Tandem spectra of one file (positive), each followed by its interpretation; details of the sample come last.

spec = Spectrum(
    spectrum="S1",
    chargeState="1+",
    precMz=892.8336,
    data=[(95.0856, 28, "C7H11+"), (97.1013, 15, "C7H13+"), (109.1014, 23, "C8H13+"), (111.1171, 10, "C8H15+"), (123.1172, 14, "C9H15+"), (135.1173, 8, "C10H15+"), (239.2378, 8, "C16H31O+"), (265.2535, 16, "C18H33O+"), (563.5045, 11, "C36H67O4+"), (565.5212, 11, "C36H69O4+"), (577.5215, 39, "C37H69O4+"), (579.5371, 24, "C37H71O4+"), (591.5367, 100, "C38H71O4+"), (593.5524, 98, "C38H73O4+"), (605.5523, 65, "C39H73O4+"), (607.5698, 10, "C39H75O4+"), (619.5676, 71, "C40H75O4+"), (633.5842, 7, "C41H77O4+")]
)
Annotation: [M+NH4]+ of TG 53:1, C56H106O6 (rule-based lipid annotation). Elutes at 29.4 min.

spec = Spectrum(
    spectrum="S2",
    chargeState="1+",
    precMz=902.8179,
    data=[(95.0856, 24, "C7H11+"), (97.1013, 11, "C7H13+"), (109.1015, 19, "C8H13+"), (121.1016, 14, "C9H13+"), (123.1172, 12, "C9H15+"), (135.1174, 15, "C10H15+"), (149.1332, 9, "C11H17+"), (247.2425, 7, "C18H31+"), (265.2535, 17, "C18H33O+"), (339.2912, 13, "C21H39O3+"), (551.5054, 12, "C35H67O4+"), (577.5214, 31, "C37H69O4+"), (579.5373, 12, "C37H71O4+"), (601.5220, 36, "C39H69O4+"), (603.5375, 100, "C39H71O4+"), (605.5526, 44, "C39H73O4+"), (629.5527, 43, "C41H73O4+"), (631.5667, 8, "C41H75O4+")]
)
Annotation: Lipid: TG 54:3 (C57H104O6, [M+NH4]+). Elutes at 28.6 min.

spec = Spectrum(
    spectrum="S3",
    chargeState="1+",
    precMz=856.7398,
    data=[(93.0700, 19, "C7H9+"), (95.0857, 42, "C7H11+"), (107.0858, 19, "C8H11+"), (109.1015, 27, "C8H13+"), (121.1016, 42, "C9H13+"), (123.1173, 19, "C9H15+"), (133.1017, 17, "C10H13+"), (135.1174, 35, "C10H15+"), (149.1331, 16, "C11H17+"), (203.1804, 24, "C15H23+"), (237.2222, 18, "C16H29O+"), (285.2439, 16, "C17H33O3+"), (299.2598, 16, "C18H35O3+"), (311.2594, 40, "C19H35O3+"), (535.4744, 100, "C34H63O4+"), (547.4744, 51, "C35H63O4+"), (561.4891, 18, "C36H65O4+"), (585.4902, 32, "C38H65O4+")]
)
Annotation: Level 3: TG 51:5 | C54H94O6 | [M+NH4]+. Sum composition; the individual chains are not resolved. Elutes at 27.0 min.

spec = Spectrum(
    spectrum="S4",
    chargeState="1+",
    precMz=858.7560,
    data=[(95.0856, 50, "C7H11+"), (107.0858, 20, "C8H11+"), (109.1015, 32, "C8H13+"), (121.1015, 41, "C9H13+"), (123.1172, 21, "C9H15+"), (135.1173, 38, "C10H15+"), (191.1802, 20, "C14H23+"), (285.2434, 21, "C17H33O3+"), (311.2590, 25, "C19H35O3+"), (313.2751, 28, "C19H37O3+"), (535.4744, 40, "C34H63O4+"), (537.4888, 25, "C34H65O4+"), (549.4904, 100, "C35H65O4+"), (559.4749, 26, "C36H63O4+"), (563.5048, 30, "C36H67O4+"), (585.4904, 20, "C38H65O4+"), (587.5058, 28, "C38H67O4+"), (589.5201, 23, "C38H69O4+")]
)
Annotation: Lipid: TG 51:4 (C54H96O6, [M+NH4]+). Elutes at 27.5 min.

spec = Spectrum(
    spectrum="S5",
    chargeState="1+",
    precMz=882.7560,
    data=[(287.2098, 5), (535.5110, 8, "C35H67O3+"), (547.5093, 5, "C36H67O3+"), (549.5542, 5), (559.5286, 7), (561.5306, 100, "C40H67N+•"), (563.5393, 8, "C37H71O3+"), (573.5243, 21, "C38H69O3+"), (583.5005, 5), (585.5272, 8, "C39H69O3+"), (587.5686, 7), (597.5343, 13), (611.5610, 20, "C38H75O5+"), (623.5172, 5), (625.5668, 5), (847.7759, 7), (865.1586, 5), (865.8043, 85)]
)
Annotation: Ion formula C56H100NO6+; adduct and structure open. Class: Glycerolipids. Elutes at 27.1 min.

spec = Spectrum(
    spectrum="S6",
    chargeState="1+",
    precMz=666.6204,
    data=[(369.3597, 100), (610.5484, 5), (631.8295, 3), (648.6826, 7), (649.6152, 12, "C45H79NO+•")]
)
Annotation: Ion formula C45H80NO2+; adduct and structure open. Class: Steroids and steroid derivatives. Elutes at 28.9 min.

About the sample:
Species: Homo sapiens
MS platform: LTQ Orbitrap Velos
Time: 72 h
Strain: Huh7 cell line
Method: positive ion mode lipidomics, LC-MS/MS
Material: cultured cells (lipid extract)
Dose: 5 uM
Project: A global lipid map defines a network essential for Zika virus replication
Keywords: lipidomics, Zika virus
Accession: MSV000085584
